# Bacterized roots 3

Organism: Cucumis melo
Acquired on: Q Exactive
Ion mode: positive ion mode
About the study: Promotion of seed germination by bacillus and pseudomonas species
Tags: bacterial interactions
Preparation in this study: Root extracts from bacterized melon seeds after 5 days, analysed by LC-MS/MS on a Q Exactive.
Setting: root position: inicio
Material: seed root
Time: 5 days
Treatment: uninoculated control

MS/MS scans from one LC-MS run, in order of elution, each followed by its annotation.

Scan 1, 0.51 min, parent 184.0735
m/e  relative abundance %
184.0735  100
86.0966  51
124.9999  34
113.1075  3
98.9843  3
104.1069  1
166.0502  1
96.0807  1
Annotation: Phosphocholine, C[N+](C)(C)CCOP(=O)([O-])O; C5H15NO4P, [M]+. No standard was run. Estimated probability 0.96.
Annotated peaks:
86.0966 = C5H12N+ loss of H3PO4
98.9843 = H4O4P+ loss of C5H11N
124.9999 = C2H6O4P+ loss of C3H9N
184.0735 = C5H15NO4P+ (precursor)
Candidates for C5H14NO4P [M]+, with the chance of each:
Phosphocholine, C[N+](C)(C)CCOP(=O)([O-])O, p=96%
none of these, p=4%

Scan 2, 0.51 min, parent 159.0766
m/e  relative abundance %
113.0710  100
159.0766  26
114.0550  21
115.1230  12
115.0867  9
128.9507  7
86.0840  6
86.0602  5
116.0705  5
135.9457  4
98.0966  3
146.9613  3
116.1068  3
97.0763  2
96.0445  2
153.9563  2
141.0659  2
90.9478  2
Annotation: The ion is C6H11N2O3+. Likely class: Carboxylic acids and derivatives. Estimated probability 1.00.
Annotated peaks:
86.0602 = C4H8NO+ loss of C2H3NO2
113.0710 = C5H9N2O+ loss of CH2O2
114.0550 = C5H8NO2+ loss of CH3NO
115.0867 = C5H11N2O+ loss of CO2
116.0705 = C5H10NO2+ loss of HNCO
159.0766 = C6H11N2O3+ (precursor)

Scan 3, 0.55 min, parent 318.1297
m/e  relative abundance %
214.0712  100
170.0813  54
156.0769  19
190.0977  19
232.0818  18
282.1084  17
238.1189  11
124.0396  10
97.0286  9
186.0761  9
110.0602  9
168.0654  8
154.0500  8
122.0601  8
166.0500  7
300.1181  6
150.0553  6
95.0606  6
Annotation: C12H20N3O7+; most likely C12H19N3O7 as [M+H]+. No structure assigned. Estimated probability 0.96.
Annotated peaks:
95.0606 = C5H7N2+
97.0286 = C5H5O2+
110.0602 = C6H8NO+
122.0601 = C7H8NO+
124.0396 = C6H6NO2+
150.0553 = C8H8NO2+
154.0500 = C7H8NO3+
156.0769 = C6H10N3O2+
166.0500 = C8H8NO3+
168.0654 = C8H10NO3+
170.0813 = C8H12NO3+
186.0761 = C8H12NO4+
190.0977 = C10H12N3O+
214.0712 = C9H12NO5+
232.0818 = C9H14NO6+ loss of C3H6N2O
238.1189 = C11H16N3O3+ loss of CH4O4
282.1084 = C12H16N3O5+ loss of 2 H2O
300.1181 = C12H18N3O6+ loss of H2O

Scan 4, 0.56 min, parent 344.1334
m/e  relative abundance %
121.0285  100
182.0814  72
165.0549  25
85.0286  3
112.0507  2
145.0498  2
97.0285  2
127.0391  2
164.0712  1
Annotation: C15H22NO8+; most likely C15H21NO8 as [M+H]+. No structure assigned. Estimated probability 0.98.
Annotated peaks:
121.0285 = C7H5O2+
165.0549 = C9H9O3+
182.0814 = C9H12NO3+
Candidates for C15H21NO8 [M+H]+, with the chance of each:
O=C(NCCO)c1ccccc1OC1OC(CO)C(O)C(O)C1O (in silico), p=11%
none of these, p=89%

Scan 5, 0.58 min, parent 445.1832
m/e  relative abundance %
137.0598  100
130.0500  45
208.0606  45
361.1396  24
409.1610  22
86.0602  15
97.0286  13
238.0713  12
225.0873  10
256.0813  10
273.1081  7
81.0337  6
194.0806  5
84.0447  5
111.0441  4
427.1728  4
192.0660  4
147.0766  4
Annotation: C19H29N2O10+; most likely C19H28N2O10 as [M+H]+. No structure assigned. Estimated probability 0.98.
Annotated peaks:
81.0337 = C5H5O+
84.0447 = C4H6NO+
86.0602 = C4H8NO+
97.0286 = C5H5O2+
111.0441 = C6H7O2+
130.0500 = C5H8NO3+
137.0598 = C8H9O2+
192.0660 = C10H10NO3+
194.0806 = C10H12NO3+
208.0606 = C10H10NO4+
225.0873 = C10H13N2O4+
238.0713 = C11H12NO5+
256.0813 = C11H14NO6+
273.1081 = C11H17N2O6+
361.1396 = C18H21N2O6+ loss of CH8O4
409.1610 = C19H25N2O8+ loss of 2 H2O
427.1728 = C19H27N2O9+ loss of H2O
Candidates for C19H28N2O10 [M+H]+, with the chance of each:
O=C(CCC(NCC(=O)C(O)C(O)C(O)CO)C(=O)O)NCCc1ccc(O)c(O)c1 (in silico), p=8%
NC(=O)CCC(NCC1(O)OCC(O)C(O)C1O)C(=O)OCCc1ccc(O)c(O)c1 (in silico), p=6%
none of these, p=86%

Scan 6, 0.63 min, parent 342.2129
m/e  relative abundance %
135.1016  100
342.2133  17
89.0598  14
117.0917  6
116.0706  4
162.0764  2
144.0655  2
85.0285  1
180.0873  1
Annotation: Formula C14H28O8 ([M+NH4]+), rings plus double bonds: 1. No structure assigned.
Annotated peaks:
89.0598 = C4H9O2+
117.0917 = C6H13O2+
135.1016 = C6H15O3+
342.2133 = C14H32NO8+ (precursor)

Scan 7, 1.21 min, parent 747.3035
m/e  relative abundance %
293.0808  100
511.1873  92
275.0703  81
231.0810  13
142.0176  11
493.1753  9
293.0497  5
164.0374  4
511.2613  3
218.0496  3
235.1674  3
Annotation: Unassigned.

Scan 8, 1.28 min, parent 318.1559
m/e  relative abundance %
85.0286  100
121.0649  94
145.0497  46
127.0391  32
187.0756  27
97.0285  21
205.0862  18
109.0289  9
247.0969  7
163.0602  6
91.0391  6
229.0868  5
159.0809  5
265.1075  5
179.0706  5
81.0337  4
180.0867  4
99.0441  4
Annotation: Putatively Salidroside (C14H20O7, [M+NH4]+): OCC1OC(OCCc2ccc(O)cc2)C(O)C(O)C1O The isomer 2-[4-(2-hydroxyethyl)phenoxy]-6-(hydroxymethyl)oxane-3,4,5-triol (OCCc1ccc(OC2OC(CO)C(O)C(O)C2O)cc1) fits about as well. Compound class: Organic oxygen compounds > Organooxygen compounds.
Annotated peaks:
85.0286 = C4H5O2+
91.0391 = C3H7O3+
97.0285 = C5H5O2+
99.0441 = C5H7O2+
109.0289 = C6H5O2+
121.0649 = C8H9O+
127.0391 = C6H7O3+
145.0497 = C6H9O4+
159.0809 = C11H11O+
187.0756 = C12H11O2+
205.0862 = C12H13O3+
229.0868 = C14H13O3+ loss of H11NO4

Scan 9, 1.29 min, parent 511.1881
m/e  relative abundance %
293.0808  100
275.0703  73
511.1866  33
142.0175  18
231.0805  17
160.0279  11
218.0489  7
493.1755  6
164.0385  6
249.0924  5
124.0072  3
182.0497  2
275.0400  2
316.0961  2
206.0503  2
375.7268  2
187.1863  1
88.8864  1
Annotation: Unknown.

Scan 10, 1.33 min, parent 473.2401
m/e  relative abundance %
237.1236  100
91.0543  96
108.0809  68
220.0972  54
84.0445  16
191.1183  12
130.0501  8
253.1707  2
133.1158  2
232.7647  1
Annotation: The ion is C24H33N4O6+. Likely class: Carboxylic acids and derivatives. Estimated probability 0.99.
Annotated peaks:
84.0445 = C4H6NO+
91.0543 = C7H7+
108.0809 = C7H10N+
130.0501 = C5H8NO3+
191.1183 = C11H15N2O+
220.0972 = C12H14NO3+
237.1236 = C12H17N2O3+

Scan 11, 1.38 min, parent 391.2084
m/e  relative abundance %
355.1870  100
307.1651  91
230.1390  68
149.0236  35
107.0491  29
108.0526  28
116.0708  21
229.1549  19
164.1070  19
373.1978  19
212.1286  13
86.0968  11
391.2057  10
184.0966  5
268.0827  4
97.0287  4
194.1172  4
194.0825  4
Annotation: C17H31N2O8+; most likely C17H30N2O8 as [M+H]+. No structure assigned. Likely class: Carboxylic acids and derivatives. Estimated probability 0.96.
Annotated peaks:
86.0968 = C5H12N+
97.0287 = C5H5O2+
107.0491 = C7H7O+
116.0708 = C5H10NO2+
149.0236 = C8H5O3+
164.1070 = C10H14NO+
184.0966 = C9H14NO3+
194.1172 = C11H16NO2+
212.1286 = C11H18NO3+
229.1549 = C11H21N2O3+
230.1390 = C11H20NO4+
307.1651 = C16H23N2O4+ loss of CH8O4
355.1870 = C17H27N2O6+ loss of 2 H2O
373.1978 = C17H29N2O7+ loss of H2O
391.2057 = C17H31N2O8+ (precursor)
Candidates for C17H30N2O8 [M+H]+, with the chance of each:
CC(C)CC(NCC(=O)C(O)C(O)C(O)CO)C(=O)N1CCCC1C(=O)O (in silico), p=15%
none of these, p=85%

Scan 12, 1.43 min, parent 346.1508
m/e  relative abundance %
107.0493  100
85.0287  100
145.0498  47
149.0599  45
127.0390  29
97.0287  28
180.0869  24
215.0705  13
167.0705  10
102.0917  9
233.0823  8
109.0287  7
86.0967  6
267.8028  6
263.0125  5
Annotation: The ion is C15H24NO8+. Likely class: Organooxygen compounds. Estimated probability 1.00.
Annotated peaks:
85.0287 = C4H5O2+
97.0287 = C5H5O2+
107.0493 = C7H7O+
109.0287 = C6H5O2+
127.0390 = C6H7O3+
145.0498 = C6H9O4+
149.0599 = C9H9O2+
167.0705 = C9H11O3+
180.0869 = C6H14NO5+
215.0705 = C13H11O3+

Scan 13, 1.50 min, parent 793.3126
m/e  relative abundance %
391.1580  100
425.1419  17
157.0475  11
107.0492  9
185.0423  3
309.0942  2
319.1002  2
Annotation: No confident match or formula.

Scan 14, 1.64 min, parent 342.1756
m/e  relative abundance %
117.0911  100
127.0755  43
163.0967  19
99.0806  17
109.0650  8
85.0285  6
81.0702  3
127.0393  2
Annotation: C13H28NO9+; most likely C13H24O9 as [M+NH4]+. No structure assigned. Likely class: Fatty Acyls. Estimated probability 0.99.
Annotated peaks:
85.0285 = C4H5O2+
99.0806 = C6H11O+
109.0650 = C7H9O+
117.0911 = C6H13O2+
127.0755 = C7H11O2+
163.0967 = C7H15O4+

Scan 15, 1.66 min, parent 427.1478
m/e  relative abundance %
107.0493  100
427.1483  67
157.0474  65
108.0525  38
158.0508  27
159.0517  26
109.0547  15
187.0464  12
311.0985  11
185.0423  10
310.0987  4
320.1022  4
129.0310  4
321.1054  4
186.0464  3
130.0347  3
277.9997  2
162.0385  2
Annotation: No confident match or formula.

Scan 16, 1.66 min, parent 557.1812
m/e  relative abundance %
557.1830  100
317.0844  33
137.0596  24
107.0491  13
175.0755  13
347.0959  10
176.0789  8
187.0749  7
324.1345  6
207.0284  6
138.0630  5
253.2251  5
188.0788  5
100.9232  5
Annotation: No annotation.

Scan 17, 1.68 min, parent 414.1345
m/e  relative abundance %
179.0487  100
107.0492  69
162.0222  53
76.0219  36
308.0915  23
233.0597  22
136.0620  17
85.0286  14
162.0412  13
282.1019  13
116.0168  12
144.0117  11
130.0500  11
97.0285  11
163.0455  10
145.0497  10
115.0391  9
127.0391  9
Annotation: C17H24N3O7S+; most likely C17H23N3O7S as [M+H]+. No structure assigned. Likely class: Carboxylic acids and derivatives. Estimated probability 0.94.
Annotated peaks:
76.0219 = C2H6NS+
85.0286 = C4H5O2+
97.0285 = C5H5O2+
107.0492 = C7H7O+
115.0391 = C5H7O3+
116.0168 = C4H6NOS+
127.0391 = C6H7O3+
130.0500 = C5H8NO3+
144.0117 = C5H6NO2S+
145.0497 = C6H9O4+
162.0222 = C5H8NO3S+
163.0455 = C9H9NS+•
282.1019 = C10H20NO6S+
308.0915 = C10H18N3O6S+

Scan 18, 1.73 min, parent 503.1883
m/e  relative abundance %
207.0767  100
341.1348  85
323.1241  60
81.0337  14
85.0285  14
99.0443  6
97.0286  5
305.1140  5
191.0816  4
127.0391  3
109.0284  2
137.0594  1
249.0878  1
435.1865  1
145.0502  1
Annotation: C21H31N2O12+; most likely C21H30N2O12 as [M+H]+. No structure assigned. Estimated probability 0.94.
Annotated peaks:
81.0337 = C5H5O+
85.0285 = C4H5O2+
97.0286 = C5H5O2+
99.0443 = C5H7O2+
191.0816 = C10H11N2O2+
207.0767 = C10H11N2O3+
305.1140 = C15H17N2O5+
323.1241 = C15H19N2O6+
341.1348 = C15H21N2O7+

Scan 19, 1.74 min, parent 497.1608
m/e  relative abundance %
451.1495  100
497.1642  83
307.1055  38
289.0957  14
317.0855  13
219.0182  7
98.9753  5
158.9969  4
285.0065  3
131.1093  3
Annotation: Unknown.

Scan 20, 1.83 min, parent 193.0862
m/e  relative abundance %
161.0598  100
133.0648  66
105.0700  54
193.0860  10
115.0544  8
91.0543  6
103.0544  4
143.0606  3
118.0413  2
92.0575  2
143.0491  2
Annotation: The ion is C11H13O3+. Likely class: Phenols. Estimated probability 1.00.
Annotated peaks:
91.0543 = C7H7+
105.0700 = C8H9+ loss of C3H4O3
115.0544 = C9H7+ loss of C2H6O3
133.0648 = C9H9O+ loss of C2H4O2
161.0598 = C10H9O2+ loss of CH4O
193.0860 = C11H13O3+ (precursor)

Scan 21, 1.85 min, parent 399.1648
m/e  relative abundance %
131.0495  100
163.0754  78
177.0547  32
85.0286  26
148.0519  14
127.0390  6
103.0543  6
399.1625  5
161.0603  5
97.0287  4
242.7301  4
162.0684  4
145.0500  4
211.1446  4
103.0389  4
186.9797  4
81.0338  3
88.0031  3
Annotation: The ion is C19H27O9+. Estimated probability 1.00.
Annotated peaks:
85.0286 = C4H5O2+
97.0287 = C5H5O2+
103.0543 = C8H7+
127.0390 = C6H7O3+
131.0495 = C9H7O+
148.0519 = C9H8O2+•
161.0603 = C10H9O2+
163.0754 = C10H11O2+
177.0547 = C10H9O3+
399.1625 = C19H27O9+ (precursor)

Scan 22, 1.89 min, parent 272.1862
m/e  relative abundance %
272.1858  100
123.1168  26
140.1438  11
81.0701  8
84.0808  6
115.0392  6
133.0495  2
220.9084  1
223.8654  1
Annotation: The ion is C14H26NO4+. Estimated probability 1.00.
Annotated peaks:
81.0701 = C6H9+
84.0808 = C5H10N+
115.0392 = C5H7O3+
123.1168 = C9H15+
133.0495 = C5H9O4+
140.1438 = C9H18N+
272.1858 = C14H26NO4+ (precursor)

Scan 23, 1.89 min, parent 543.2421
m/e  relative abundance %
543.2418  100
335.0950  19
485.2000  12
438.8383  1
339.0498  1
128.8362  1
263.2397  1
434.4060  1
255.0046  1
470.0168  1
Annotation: The ion is C24H40NaO12+. Estimated probability 0.98.
Annotated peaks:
335.0950 = C11H20NaO10+
485.2000 = C21H34NaO11+ loss of C3H6O
543.2418 = C24H40NaO12+ (precursor)

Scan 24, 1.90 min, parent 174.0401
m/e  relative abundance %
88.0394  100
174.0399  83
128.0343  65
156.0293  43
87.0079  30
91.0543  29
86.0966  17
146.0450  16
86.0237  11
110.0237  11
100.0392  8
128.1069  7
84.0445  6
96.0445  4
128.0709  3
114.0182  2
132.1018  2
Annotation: The ion is C6H8NO5+. Estimated probability 1.00.
Annotated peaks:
84.0445 = C4H6NO+ loss of C2H2O4
86.0237 = C3H4NO2+ loss of C3H4O3
87.0079 = C3H3O3+ loss of C3H5NO2
88.0394 = C3H6NO2+ loss of C3H2O3
96.0445 = C5H6NO+ loss of CH2O4
100.0392 = C4H6NO2+ loss of C2H2O3
110.0237 = C5H4NO2+ loss of CH2O2 + H2O
128.0343 = C5H6NO3+ loss of CH2O2
146.0450 = C5H8NO4+ loss of CO
156.0293 = C6H6NO4+ loss of H2O
174.0399 = C6H8NO5+ (precursor)

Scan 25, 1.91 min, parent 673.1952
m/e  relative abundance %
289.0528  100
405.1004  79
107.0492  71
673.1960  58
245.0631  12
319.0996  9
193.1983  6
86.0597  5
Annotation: C27H38NaO18+; most likely C27H38O18 as [M+Na]+. No structure assigned. Estimated probability 0.93.
Annotated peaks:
107.0492 = C7H7O+
245.0631 = C8H14NaO7+
289.0528 = C9H14NaO9+
319.0996 = C11H20NaO9+
405.1004 = C14H22NaO12+
673.1960 = C27H38NaO18+ (precursor)

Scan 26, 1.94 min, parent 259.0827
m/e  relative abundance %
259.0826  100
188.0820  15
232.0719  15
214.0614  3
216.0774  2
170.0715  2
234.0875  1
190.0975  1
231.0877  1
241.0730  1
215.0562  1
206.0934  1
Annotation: The ion is C12H11N4O3+. Likely class: Pteridines and derivatives. Estimated probability 0.99.
Annotated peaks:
170.0715 = C10H8N3+ loss of C2H3NO3
188.0820 = C10H10N3O+ loss of C2HNO2
214.0614 = C11H8N3O2+ loss of CH3NO
215.0562 = C10H7N4O2+ loss of C2H4O
216.0774 = C11H10N3O2+ loss of HNCO
231.0877 = C11H11N4O2+ loss of CO
232.0719 = C11H10N3O3+ loss of HCN
241.0730 = C12H9N4O2+ loss of H2O
259.0826 = C12H11N4O3+ (precursor)

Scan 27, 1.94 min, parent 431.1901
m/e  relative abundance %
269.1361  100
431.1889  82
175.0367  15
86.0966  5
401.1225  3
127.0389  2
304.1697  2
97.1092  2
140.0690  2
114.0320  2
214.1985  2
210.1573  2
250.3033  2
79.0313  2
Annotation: Not annotated.

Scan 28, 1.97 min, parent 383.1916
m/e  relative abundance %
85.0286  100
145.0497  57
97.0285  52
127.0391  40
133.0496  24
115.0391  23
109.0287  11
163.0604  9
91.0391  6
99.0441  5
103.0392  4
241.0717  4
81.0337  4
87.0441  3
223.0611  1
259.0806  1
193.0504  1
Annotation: C16H31O10+; most likely C16H30O10 as [M+H]+. No structure assigned. Estimated probability 0.97.
Annotated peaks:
81.0337 = C5H5O+
85.0286 = C4H5O2+
91.0391 = C3H7O3+
97.0285 = C5H5O2+
99.0441 = C5H7O2+
103.0392 = C4H7O3+
109.0287 = C6H5O2+
115.0391 = C5H7O3+
127.0391 = C6H7O3+
133.0496 = C5H9O4+
145.0497 = C6H9O4+
163.0604 = C6H11O5+

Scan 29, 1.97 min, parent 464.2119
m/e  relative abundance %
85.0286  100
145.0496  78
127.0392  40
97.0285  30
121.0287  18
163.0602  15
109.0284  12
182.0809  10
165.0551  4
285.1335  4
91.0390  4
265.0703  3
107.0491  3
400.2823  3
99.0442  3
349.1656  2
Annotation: C20H34NO11+; most likely C20H30O11 as [M+NH4]+. No structure assigned. Likely class: Organooxygen compounds. Estimated probability 0.98.
Annotated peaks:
85.0286 = C4H5O2+
97.0285 = C5H5O2+
109.0284 = C6H5O2+
121.0287 = C7H5O2+
127.0392 = C6H7O3+
145.0496 = C6H9O4+
163.0602 = C6H11O5+
165.0551 = C9H9O3+
182.0809 = C9H12NO3+
Candidates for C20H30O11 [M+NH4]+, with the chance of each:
OCC1OC(OCC2OC(OCCc3ccccc3)C(O)C(O)C2O)C(O)C(O)C1O, p=13%
Phenethyl sophoroside, OCC1OC(OC2C(OCCc3ccccc3)OC(CO)C(O)C2O)C(O)C(O)C1O, p=7%
none of these, p=80%
